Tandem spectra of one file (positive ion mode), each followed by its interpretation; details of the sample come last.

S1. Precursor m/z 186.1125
strong (>30%): 186.1123 [C9H16NO3+ (precursor)] 126.0913 [C7H12NO+ loss of C2H4O2]
medium (5-30%): 154.0860 [C8H12NO2+ loss of CH4O] 140.1066 [C8H14NO+ loss of CH2O2] 112.0757 [C6H10NO+ loss of C3H6O2] 83.0856 [C6H11+]
weak (<5%): 168.1747 168.1386 168.1004 168.0465 158.0964 157.0885 153.9960 151.0751 144.0657 144.0464 130.0861 [C6H12NO2+ loss of C3H4O] 127.0752 126.0554 122.1047 98.0964 98.0598 97.0648 95.0854 86.0964 84.0807 83.0494 81.0700
Composition C9H16NO3+; not identified further. Confidence 0.99. RT 262 s.

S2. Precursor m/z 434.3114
strong (>30%): 434.3119 [C22H44NO7+ (precursor)]
medium (5-30%): 416.3016 [C22H42NO6+ loss of H2O] 300.2169 [C16H30NO4+] 236.1492 [C10H22NO5+]
weak (<5%): 417.1602 416.1761 416.1314 402.1653 399.1482 398.1186 388.1357 370.1329 318.2271 [C16H32NO5+] 198.1849 [C12H24NO+] 186.1487 [C10H20NO2+] 174.1490 [C9H20NO2+] 156.1380 [C9H18NO+] 151.0755 [C9H11O2+] 141.1274 [C9H17O+] 139.0754 [C8H11O2+] 123.0804 [C8H11O+] 121.1012 [C9H13+] 111.0803 [C7H11O+] 109.0648 [C7H9O+] 107.0855 [C8H11+] 95.0855 [C7H11+] 85.0285 [C4H5O2+] 84.0807 [C5H10N+]
Likely formula C22H43NO7 ([M+H]+, ion C22H44NO7+). Confidence 0.75. RT 275 s.
Candidates for C22H43NO7 [M+H]+, with the chance of each: CCC1OC(=O)C(C)C(O)C(C)C(O)C(C)(O)CC(C)CN(C)C(C)C(O)C1(C)O (19%); CCC1OC(=O)C(C)C(O)C(C)C(O)C(C)(O)CC(C)CNC(C)C(OC)C1(C)O (4%); other (77%)

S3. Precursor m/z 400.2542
strong (>30%): 133.0858 [C6H13O3+] 131.0702 [C6H11O3+] 117.0545 [C5H9O3+] 89.0597 [C4H9O2+] 87.0441 [C4H7O2+]
medium (5-30%): 400.2554 [C17H38NO9+ (precursor)] 383.1279 382.1763 382.1323 365.1599 365.1220 347.1491 347.1116 337.1644 337.1277 329.1384 319.1545 319.1170 301.1434 291.1223 273.1120 259.1324 187.1115 [C13H15O+] 177.1125 [C8H17O4+] 175.0965 [C8H15O4+] 162.0546 [C9H8NO2+] 161.0809 [C7H13O4+] 103.0752 [C5H11O2+]
Likely formula C17H34O9 ([M+NH4]+, ion C17H38NO9+). Confidence 0.95. RT 277 s.

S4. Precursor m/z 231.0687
strong (>30%): 231.0684 [C10H15O4S+ (precursor)] 216.0450 [C9H12O4S+•] 214.0656 [C10H14O3S+•]
medium (5-30%): 201.0213 [C8H9O4S+ loss of C2H6] 199.0421 [C9H11O3S+ loss of CH4O] 168.0780 [C9H12O3+•] 153.0545 [C8H9O3+ loss of C2H6OS]
weak (<5%): 184.0729 171.0469 125.0596 124.0517 123.0440
Likely formula C10H14O4S ([M+H]+, ion C10H15O4S+). Likely class: Benzene and substituted derivatives. Confidence 0.99. RT 286 s.
Candidates for C10H14O4S [M+H]+, with the chance of each: 1,2,3-trimethoxy-5-methylsulfinylbenzene, COc1cc(S(C)=O)cc(OC)c1OC (14%); COc1cc(OC)c([S+](C)[O-])cc1OC (in silico) (9%); COc1cc([S+](C)[O-])c(C)c(O)c1OC (in silico) (3%); other (74%)

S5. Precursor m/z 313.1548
strong (>30%): 313.1563 [C18H21N2O3+ (precursor)] 120.0808 [C8H10N+]
medium (5-30%): 295.1113 166.0863 [C9H12NO2+] 161.0961 [C11H13O+] 109.0449
weak (<5%): 296.1212 295.1471 277.1434 277.1080 267.1209 249.1108 235.0960 207.1004 203.1069 [C13H15O2+] 189.0909 175.1119 165.0910 149.0961 137.0598 119.0854 [C9H11+] 109.0648 [C7H9O+] 107.0856 97.0646 95.0855 95.0493 93.0697 83.0493
Likely formula C18H20N2O3 ([M+H]+, ion C18H21N2O3+). Likely class: Carboxylic acids and derivatives. Confidence 0.93. RT 289 s.
Candidates for C18H20N2O3 [M+H]+, with the chance of each: Phe-Phe, NC(Cc1ccccc1)C(=O)NC(Cc1ccccc1)C(=O)O (30%); other (70%)

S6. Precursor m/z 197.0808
strong (>30%): 179.1065 155.0702 [C8H11O3+ loss of C2H2O] 140.0467 [C7H8O3+•]
medium (5-30%): 197.0821 [C10H13O4+ (precursor)] 179.0706 [C10H11O3+ loss of H2O] 167.1066 161.0960 151.1116 151.0754 [C9H11O2+ loss of CH2O2] 147.0803 137.0960 137.0597 [C8H9O2+ loss of C2H4O2] 135.1167 133.1011 123.0803 [C8H11O+ loss of C2H2O3] 123.0439 [C7H7O2+ loss of C3H6O2] 121.1011 119.0855 [C9H11+ loss of CH2O4] 109.1012 [C8H13+ loss of C2O4] 109.0647 [C7H9O+ loss of C3H4O3] 107.0855 [C8H11+ loss of C2H2O4] 105.0699 [C8H9+ loss of C2H4O4] 95.0855 [C7H11+] 95.0491 [C6H7O+] 93.0699 [C7H9+] 81.0700 [C6H9+]
weak (<5%): 165.0913 91.0541 [C7H7+]
Likely formula C10H12O4 ([M+H]+, ion C10H13O4+). Confidence 0.97. RT 291 s.
Candidates for C10H12O4 [M+H]+, with the chance of each: 3',5'-Dimethoxy-4'-hydroxyacetophenone, COc1cc(C(C)=O)cc(OC)c1O (15%); 1-(3-hydroxy-4,5-dimethoxyphenyl)ethanone, COc1cc(C(C)=O)cc(O)c1OC (4%); other (81%)

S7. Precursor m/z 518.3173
strong (>30%): 87.0441 [C4H7O2+]
medium (5-30%): 133.0860 [C6H13O3+] 89.0597 [C4H9O2+]
weak (<5%): 501.2896 501.1703 500.1682 419.1719 236.1492 219.1229 177.1127 [C8H17O4+] 165.0547 163.0753 155.0702 151.0755 137.0597 135.0803 131.0702 [C6H11O3+] 125.0599 123.0803 121.1011 111.0440 109.0649 [C7H9O+] 107.0857 103.0390 99.0441 97.0647 95.0492 83.0492
Likely formula C22H44O12 ([M+NH4]+, ion C22H48NO12+). Likely class: Carboxylic acids and derivatives. Confidence 0.95. RT 300 s.
Candidates for C22H44O12 [M+NH4]+, with the chance of each: CC(=O)OCCOCCOCCOCCOCCOCCOCCOCCOCCOCCO (in silico) (21%); COC(=O)CCOCCOCCOCCOCCOCCOCCOCCOCCOCCO (3%); other (76%)

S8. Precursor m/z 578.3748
strong (>30%): 147.1014 [C7H15O3+] 133.0858 [C6H13O3+] 103.0753 [C5H11O2+] 89.0597 [C4H9O2+]
medium (5-30%): 543.2086 236.1495 [C10H22NO5+] 203.1077 201.0893 177.1125 [C8H17O4+] 177.0904 [C11H13O2+] 175.0748 [C11H11O2+] 173.0960 [C12H13O+] 164.0708 [C9H10NO2+] 163.0748 [C10H11O2+] 137.0598 [C8H9O2+] 135.0802 [C9H11O+] 130.1587 125.0595 [C7H9O2+] 121.0645 [C8H9O+] 120.0808 109.0647 [C7H9O+] 107.0855 [C8H11+] 101.0592 [C5H9O2+] 95.0853 [C7H11+] 95.0491 [C6H7O+] 93.0698 [C7H9+] 87.0438 [C4H7O2+] 86.0965
Likely formula C25H52O13 ([M+NH4]+, ion C25H56NO13+). Likely class: Organooxygen compounds. Confidence 0.93. RT 301 s.
Candidates for C25H52O13 [M+NH4]+, with the chance of each: COCCOCCOCCOCCOCCOCCOCCOCCOCCOCCOCCOCCO (30%); OCCOCCOCCOCCOCCOCCCOCCOCCOCCOCCOCCOCCO (in silico) (3%); other (67%)

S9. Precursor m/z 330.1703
strong (>30%): 136.0756 [C8H10NO+] 132.1018 [C6H14NO2+] 107.0491 [C7H7O+]
medium (5-30%): 330.1706 [C19H24NO4+ (precursor)] 312.1591 [C19H22NO3+ loss of H2O] 274.1435 [C16H20NO3+ loss of C3H4O] 256.1331 [C16H18NO2+ loss of C3H6O2] 239.1066 [C16H15O2+ loss of C3H9NO2] 206.1175 [C12H16NO2+] 192.1017 [C11H14NO2+] 150.0912 [C9H12NO+] 145.0647 [C10H9O+]
weak (<5%): 313.1272 312.1247 312.0857 295.1536 295.1171 294.1127 284.1292 277.1425 277.1065 267.1223 249.1122 207.1015 137.0596 133.0647 [C9H9O+] 112.0757 95.0492
Likely formula C19H23NO4 ([M+H]+, ion C19H24NO4+). Likely class: Benzene and substituted derivatives. Confidence 0.96. RT 301 s.
Candidates for C19H23NO4 [M+H]+, with the chance of each: CCC(=O)NC(Cc1ccc(O)cc1)C(O)Cc1ccc(O)cc1 (in silico) (10%); other (90%)

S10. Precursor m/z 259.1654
strong (>30%): 170.1174 [C9H16NO2+ loss of C3H7NO2]
medium (5-30%): 242.0810 172.0603 [C7H10NO4+ loss of C5H13N] 140.0341 [C6H6NO3+] 112.0392 [C5H6NO2+] 100.0392 [C4H6NO2+] 86.0965 [C5H12N+]
weak (<5%): 241.1334 241.0964 214.0860 146.1174 142.1227 130.0498 88.1121 [C5H14N+] 84.0445
Likely formula C12H22N2O4 ([M+H]+, ion C12H23N2O4+). Likely class: Carboxylic acids and derivatives. Confidence 0.87. RT 304 s.
Candidates for C12H22N2O4 [M+H]+, with the chance of each: CC(C)CCNC(=O)CCC(=O)NC(C)C(=O)O (23%); 2-[[4-oxo-4-(pentylamino)butanoyl]amino]propanoic acid, CCCCCNC(=O)CCC(=O)NC(C)C(=O)O (18%); other (59%)

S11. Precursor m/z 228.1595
strong (>30%): 228.1587 [C12H22NO3+ (precursor)] 178.1224 [C11H16NO+ loss of CH6O2] 150.1275 [C10H16N+ loss of C2H6O3] 140.1067 [C8H14NO+ loss of C4H8O2] 124.0756 [C7H10NO+]
medium (5-30%): 211.0948 210.1492 [C12H20NO2+ loss of H2O] 200.1051 196.1321 186.1487 [C10H20NO2+ loss of C2H2O] 168.1375 [C10H18NO+ loss of C2H4O2] 165.0911 [C10H13O2+ loss of C2H9NO] 152.1065 [C9H14NO+ loss of C3H8O2] 138.0905 [C8H12NO+ loss of C4H10O2] 135.1165 [C10H15+ loss of C2H7NO3] 133.1009 [C10H13+ loss of C2H9NO3] 123.0802 [C8H11O+] 122.0957 [C8H12N+] 121.1010 [C9H13+] 109.1012 [C8H13+] 107.0855 [C8H11+] 105.0700 [C8H9+] 97.1009 [C7H13+] 96.0805 [C6H10N+] 95.0854 [C7H11+] 93.0698 [C7H9+] 84.0808 [C5H10N+] 81.0699 [C6H9+]
Composition C12H22NO3+; not identified further. Confidence 0.99. RT 305 s.

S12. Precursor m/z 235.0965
strong (>30%): 217.0859 [C13H13O3+ loss of H2O] 175.0752 [C11H11O2+ loss of C2H4O2]
medium (5-30%): 235.0952 [C13H15O4+ (precursor)] 217.1212 199.0751 [C13H11O2+ loss of 2 H2O] 193.1218 191.0700 [C11H11O3+ loss of C2H4O] 189.1268 189.0903 [C12H13O2+ loss of CH2O2] 175.1109 171.1166 171.0804 [C12H11O+ loss of CH2O2 + H2O] 165.0545 [C9H9O3+ loss of C4H6O] 161.0958 [C11H13O+ loss of C2H2O3] 157.0648 [C11H9O+ loss of C2H6O3] 147.0804 [C10H11O+ loss of C3H4O3] 143.0854 [C11H11+ loss of C2H4O4] 137.0232 [C7H5O3+ loss of C6H10O] 119.0855 [C9H11+] 111.0441 [C6H7O2+] 107.0491 [C7H7O+] 101.0597 [C5H9O2+] 95.0855 [C7H11+] 95.0127 [C5H3O2+]
weak (<5%): 157.1011 [C12H13+ loss of CH2O4] 147.1168 [C11H15+ loss of C2O4] 133.1009 [C10H13+] 105.0698 [C8H9+]
Composition C13H15O4+; not identified further. Confidence 1.00. RT 309 s.

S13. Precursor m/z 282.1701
strong (>30%): 282.1710 [C15H24NO4+ (precursor)]
medium (5-30%): 264.1963 222.1487 [C13H20NO2+ loss of C2H4O2] 182.1175 [C10H16NO2+] 122.0964 [C8H12N+] 115.0753 [C6H11O2+] 83.0493 [C5H7O+]
weak (<5%): 265.1407 265.1092 264.1614 264.1263 250.1074 247.1325 [C15H19O3+ loss of H2O + NH3] 247.0966 246.1141 239.1050 222.1124 [C12H16NO3+ loss of C3H8O] 219.1024 [C13H15O3+ loss of C2H9NO] 218.1184 [C13H16NO2+ loss of C2H8O2] 208.0524 204.1010 [C12H14NO2+ loss of C3H10O2] 200.1281 [C10H18NO3+ loss of C5H6O] 166.0412 164.0700 [C9H10NO2+] 140.1068 [C8H14NO+] 105.0699 [C8H9+] 94.0652 [C6H8N+] 93.0700 [C7H9+]
Likely formula C15H23NO4 ([M+H]+, ion C15H24NO4+). Confidence 0.98. RT 310 s.

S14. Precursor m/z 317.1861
strong (>30%): 317.1868 [C18H25N2O3+ (precursor)] 285.1596 [C17H21N2O2+ loss of CH4O] 171.0652
medium (5-30%): 299.1329 299.0974 272.1280 [C16H18NO3+ loss of C2H7N] 271.1352 270.1363 257.1642 [C16H21N2O+ from *c1cnc2cc(N(CC)CC)c(CCC)cc2c1O] 253.1329 [C16H17N2O+ loss of C2H8O2] 244.0966 [C14H14NO3+ from *c1cc2ncc(C(=O)OC)c(O)c2cc1CCC] 153.0546 [C8H9O3+]
weak (<5%): 299.1707 289.1528 285.1267 271.1036 257.1238 255.1129 [C15H15N2O2+ loss of C3H10O] 242.1404 229.1336 [C14H17N2O+ loss of C4H8O2] 157.1011 [C12H13+] 133.1014 [C10H13+] 119.0857 [C9H11+] 109.0648 [C7H9O+] 107.0856 [C8H11+] 95.0855 [C7H11+] 93.0699 [C7H9+] 83.0492 [C5H7O+]
Best structure, with high confidence: Amquinate, CCCc1cc2c(O)c(C(=O)OC)cnc2cc1N(CC)CC (C18H24N2O3, [M+H]+). Confidence 1.00. RT 327 s.
Candidates for C18H24N2O3 [M+H]+, with the chance of each: Amquinate, CCCc1cc2c(O)c(C(=O)OC)cnc2cc1N(CC)CC (100%); other (0%)

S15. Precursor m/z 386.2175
strong (>30%): 386.2180 [C19H32NO7+ (precursor)] 368.2072 [C19H30NO6+ loss of H2O] 236.1492 [C10H22NO5+]
medium (5-30%): 369.1541 351.1805 [C19H27O6+ loss of H2O + NH3] 351.1436 333.1698 [C19H25O5+ loss of 2 H2O + NH3] 333.1328 323.1481 [C17H23O6+ loss of C2H9NO] 305.1742 [C18H25O4+ loss of CH7NO3] 305.1380 [C17H21O5+ loss of C2H11NO2] 291.1224 [C16H19O5+ loss of C3H13NO2] 287.1272 [C17H19O4+ loss of C2H13NO3] 277.1440 [C16H21O4+] 273.1120 [C16H17O4+] 263.1279 240.2321 [C15H30NO+] 151.0755 [C9H11O2+] 144.1019 [C7H14NO2+] 135.0804 [C9H11O+] 123.0803 [C8H11O+] 109.0647 [C7H9O+] 107.0491 [C7H7O+] 95.0491 [C6H7O+]
weak (<5%): 337.1280 259.1330 [C16H19O3+] 245.1169 175.1117 [C12H15O+]
Precursor ion composition C19H32NO7+; no structure assigned. RT 332 s.

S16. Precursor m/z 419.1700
strong (>30%): 419.1712 [C22H27O8+ (precursor)] 401.1591 [C22H25O7+ loss of H2O] 373.1656 355.1540 [C21H23O5+ loss of CH2O2 + H2O]
medium (5-30%): 401.1993 383.1452 359.1505 355.1912 341.1392 [C20H21O5+ loss of C2H6O3] 337.1430 [C21H21O4+ loss of CH6O4] 327.1596 [C20H23O4+ loss of C2H4O4] 313.1441 [C19H21O4+] 309.1484 [C20H21O3+] 295.1322 [C19H19O3+] 267.1378 [C18H19O2+] 253.1216 [C17H17O2+] 211.1120 [C15H15O+] 201.0909 [C13H13O2+] 187.1117 [C13H15O+] 175.0748 [C11H11O2+] 173.0958 [C12H13O+] 161.0963 [C11H13O+] 135.0804 [C9H11O+] 123.0803 [C8H11O+] 119.0855 [C9H11+] 109.0649 [C7H9O+] 107.0855 [C8H11+] 99.0439 [C5H7O2+]
Composition C22H27O8+; not identified further. Confidence 0.93. RT 335 s.

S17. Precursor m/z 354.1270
strong (>30%): 354.1280 [C19H20N3O2S+ (precursor)] 253.0793 [C15H13N2S+]
medium (5-30%): 337.1647 337.1273 319.1541 319.1171 301.1432 279.0948 [C17H15N2S+ loss of C2H5NO2] 273.1484 221.1070 [C15H13N2+] 210.0371 [C13H8NS+] 131.0702 128.0705 [C6H10NO2+] 84.0808 [C5H10N+]
weak (<5%): 336.1822 336.1174 301.1075 291.1587 291.1223 277.1432 273.1122 259.1337 255.1384 [C17H19O2+ loss of C2HN3S] 231.1378 161.0961 [C11H13O+] 159.1170 [C12H15+] 109.0648 [C7H9O+] 103.0752 [C5H11O2+]
Likely formula C19H19N3O2S ([M+H]+, ion C19H20N3O2S+). Likely class: Benzothiazepines. Confidence 0.99. RT 336 s.
Candidates for C19H19N3O2S [M+H]+, with the chance of each: O=C(O)CN1CCN(C2=Nc3ccccc3Sc3ccccc32)CC1 (in silico) (10%); other (90%)

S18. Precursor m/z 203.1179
strong (>30%): 144.0807 [C10H10N+ loss of C2H5NO]
medium (5-30%): 203.1195 [C12H15N2O+ (precursor)]
weak (<5%): 186.0913 185.0593 175.1250 175.1099 175.0744 171.1208 161.0963 161.0598 159.1169 157.1014 147.0803 145.1013 143.0854 133.1011 133.0756 131.0856 129.0700 126.0996 125.0963 119.0852 117.0696 107.0854 105.0697 93.0698 91.0532
Composition C12H15N2O+; not identified further. Likely class: Indoles and derivatives. Confidence 1.00. RT 338 s.

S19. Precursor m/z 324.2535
strong (>30%): 285.0096 268.9782 266.2115 [C16H28NO2+ loss of C3H6O] 198.1488 [C11H20NO2+] 130.0863 [C6H12NO2+]
medium (5-30%): 324.2541 [C19H34NO3+ (precursor)] 307.1543 307.1173 306.1737 306.1429 303.0202 289.1435 289.1076 271.1328 261.1123 246.1122 238.1801 [C14H24NO2+ loss of C5H10O] 218.1172 210.1489 [C12H20NO2+] 203.1431 196.1332 [C11H18NO2+] 170.1175 [C9H16NO2+] 154.0862 [C8H12NO2+] 142.0863 [C7H12NO2+] 124.0759 [C7H10NO+] 112.0757 [C6H10NO+] 95.0854 [C7H11+] 87.0441 [C4H7O2+]
Composition C19H34NO3+; not identified further. Confidence 0.99. RT 341 s.

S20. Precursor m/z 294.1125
strong (>30%): 294.1125 [C18H16NO3+ (precursor)] 276.1012 [C18H14NO2+ loss of H2O] 248.1068 [C17H14NO+ loss of CH2O2] 107.0491 [C7H7O+]
medium (5-30%): 277.1448 276.1619 276.1241 262.1078 248.1295 246.0913 [C17H12NO+ loss of CH4O2] 236.1076 [C16H14NO+ loss of C2H2O2] 234.1114 233.0833 230.0955 [C17H12N+ loss of CH2O2 + H2O] 188.0695 170.0599 [C11H8NO+] 160.0755 [C10H10NO+] 131.0491 [C9H7O+] 109.0649 [C7H9O+]
weak (<5%): 277.1068 276.1978 259.1323 259.0974 247.0996 230.1207 149.0961 121.0284 [C7H5O2+] 81.0699 [C6H9+]
Composition C18H16NO3+; not identified further. Confidence 1.00. RT 345 s.
Candidates for C18H15NO3 [M+H]+, with the chance of each: O=C(Cc1ccc(O)cc1)C(=O)Cc1c[nH]c2ccccc12 (in silico) (16%); other (84%)

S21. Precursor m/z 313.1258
strong (>30%): 313.1249 [C13H22NaO7+ (precursor)]
medium (5-30%): 295.1488 227.0890 [C9H16NaO5+ loss of C4H6O2] 213.0731 [C8H14NaO5+] 209.0784 [C9H14NaO4+] 123.0803 [C8H11O+] 107.0855 [C8H11+] 99.0440 [C5H7O2+] 93.0699 [C7H9+]
weak (<5%): 295.1079 277.1792 277.1432 250.1154 191.1067 [C12H15O2+] 189.0907 [C12H13O2+] 157.1012 [C12H13+] 151.0752 [C9H11O2+] 149.0959 [C10H13O+] 145.1011 [C11H13+] 133.1009 [C10H13+] 127.0366 [C4H8NaO3+] 121.1010 [C9H13+] 119.0853 [C9H11+] 109.1011 [C8H13+] 109.0648 [C7H9O+] 97.0649 [C6H9O+] 95.0492 [C6H7O+] 81.0700 [C6H9+]
Likely formula C13H22O7 ([M+Na]+, ion C13H22NaO7+). Confidence 0.99. RT 349 s.

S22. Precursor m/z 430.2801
strong (>30%): 430.2800 [C22H40NO7+ (precursor)] 412.2692 [C22H38NO6+ loss of H2O] 236.1492 [C10H22NO5+]
medium (5-30%): 394.2588 [C22H36NO5+ loss of 2 H2O] 144.1018 [C7H14NO2+]
weak (<5%): 218.1390 200.1280 162.1124 159.1168 131.0854 117.0700 113.0596 107.0855 95.0855 93.0699 91.0542 87.0441 81.0700 79.0544
Likely formula C22H39NO7 ([M+H]+, ion C22H40NO7+). Confidence 0.74. RT 351 s.

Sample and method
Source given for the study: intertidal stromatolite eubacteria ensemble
Instrument: Q Exactive
Study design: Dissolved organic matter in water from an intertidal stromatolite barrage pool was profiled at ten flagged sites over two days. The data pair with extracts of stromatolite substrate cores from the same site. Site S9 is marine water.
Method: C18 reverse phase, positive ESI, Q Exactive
Setting: stromatolite barrage pool
Site: S2
Material: pool water (dissolved organic matter)
Title: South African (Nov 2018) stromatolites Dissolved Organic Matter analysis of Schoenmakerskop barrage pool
